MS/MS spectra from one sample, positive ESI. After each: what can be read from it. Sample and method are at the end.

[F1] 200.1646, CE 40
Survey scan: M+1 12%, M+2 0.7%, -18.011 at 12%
above 30% of base peak: 200.1645 [C11H22NO2+ (precursor)]; 70.0660 [C4H8N+]; 182.1541 [C11H20NO+ (H2O lost)]; 58.0661 [C3H8N+]; 140.1071 [C8H14NO+ (C3H8O lost)]
10-30%: 72.0816 [C4H10N+]; 125.0963 [C8H13O+ (C3H9NO lost)]
below 10%: 71.0500 [C4H7O+]; 158.1176 [C8H16NO2+ (C3H6 lost)]; 121.1015 [C9H13+ (C2H9NO2 lost)]; 84.0814 [C5H10N+]; 124.1123 [C8H14N+ (C3H8O2 lost)]; 107.0862 [C8H11+ (C3H11NO2 lost)]; 142.1228 [C8H16NO+ (C3H6O lost)]; 98.0969 [C6H12N+]; 97.0655 [C6H9O+]; 139.1116 [C9H15O+ (C2H7NO lost)]; 111.0810; 83.0862; 100.0761; 122.0968; 101.0603
Interpretation: The ion is C11H22NO2+. Estimated probability 0.93. RT 6.2 min.

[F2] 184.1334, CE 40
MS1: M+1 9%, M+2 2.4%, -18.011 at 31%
above 30% of base peak: 126.0916 [C7H12NO+ (C3H6O lost)]; 184.1329 [C10H18NO2+ (precursor)]; 166.1228 [C10H16NO+ (H2O lost)]; 84.0815 [C5H10N+]; 86.0971 [C5H12N+ (C5H6O2 lost)]; 85.0655 [C5H9O+ (C5H9NO lost)]; 58.0661 [C3H8N+]; 125.0002
10-30%: 108.0813 [C7H10N+ (C3H8O2 lost)]; 137.0963 [C9H13O+ (CH5NO lost)]; 100.0762 [C5H10NO+ (C5H8O lost)]; 124.1124 [C8H14N+ (C2H4O2 lost)]; 142.1228 [C8H16NO+ (C2H2O lost)]; 88.0763 [C4H10NO+ (C6H8O lost)]; 67.0551 [C5H7+]; 57.0709 [C4H9+]
below 10%: 82.0659 [C5H8N+]; 60.0818 [C3H10N+]; 123.0807 [C8H11O+ (C2H7NO lost)]; 98.9848; 85.0765; 141.0912 [C8H13O2+ (C2H5N lost)]
Interpretation: The ion is C10H18NO2+. Estimated probability 0.96. RT 6.2 min.

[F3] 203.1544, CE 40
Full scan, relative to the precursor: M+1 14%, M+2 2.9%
above 30% of base peak: 203.1544 [C13H19N2+ (precursor)]; 186.1278 [C13H16N+ (NH3 lost)]; 146.0965 [C10H12N+ (C3H7N lost)]
below 10%: 108.0813 [C7H10N+ (C6H9N lost)]; 171.1043 [C12H13N+•]; 131.0732; 136.1122 [C9H14N+ (C4H5N lost)]; 120.0813; 93.0578; 173.1072; 160.1125; 68.0503; 188.1307; 96.0815; 84.0816; 58.0661; 122.0966; 145.0886; 187.1234; 94.0658; 134.0968; 160.1001
Interpretation: The ion is C13H19N2+. Estimated probability 0.96. RT 6.2 min.

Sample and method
Source: Mus musculus
Mass spectrometer: Thermo Q Exactive Plus Orbitrap
Run details: method: positive ion mode, reversed phase C18; material: heart; treatment: sham surgery (control); time: 8 weeks post-surgery; genotype: Fgf21 floxed control (wild type); sample source: Heart
Data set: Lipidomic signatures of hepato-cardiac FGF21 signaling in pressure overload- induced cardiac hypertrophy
